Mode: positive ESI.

{"id": "S1", "precursor_charge": "1+", "precursor_mz": 445.2073, "mz": [79.0545, 81.0700, 85.0286, 91.0543, 93.0701, 95.0856, 101.0234, 105.0701, 107.0857, 109.1012, 117.0701, 123.0442, 127.0391, 133.1011, 137.0460, 137.0597, 139.0393, 145.1010, 149.0602, 149.0963, 151.1118, 153.0547, 159.1171, 163.1122, 165.0912, 177.0914, 187.1117, 191.1069, 197.1171, 205.1226, 209.1174, 223.1335, 233.1177, 251.1279, 283.1540, 445.2011], "rel_int": [3, 6, 8, 5, 6, 5, 29, 3, 5, 4, 3, 4, 36, 3, 7, 3, 8, 4, 4, 3, 10, 7, 3, 5, 6, 4, 3, 4, 4, 17, 20, 6, 27, 100, 53, 4], "annotation": ["", "C6H9+", "C4H5O2+", "C7H7+", "C7H9+", "C7H11+", "C4H5O3+", "", "C8H11+", "", "", "C7H7O2+", "C6H7O3+", "", "", "", "C7H7O3+", "", "", "", "C10H15O+", "C8H9O3+", "", "C11H15O+", "C10H13O2+", "", "", "", "C11H17O3+", "C13H17O2+", "C12H17O3+", "C13H19O3+", "C14H17O3+", "C14H19O4+", "C15H23O5+", ""]}
Interpretation: Likely formula C21H32O10 ([M+H]+, ion C21H33O10+). (p = 0.82). Elutes at 9.6 min.

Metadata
Species: Solanum lycopersicum
MS platform: Q Exactive
Material: Seed
Extract: methanol-water (1:1)
Method: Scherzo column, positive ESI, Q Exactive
Data set: Tomato Endophyte Positive Mode
Tags: Tomato, Endophyte
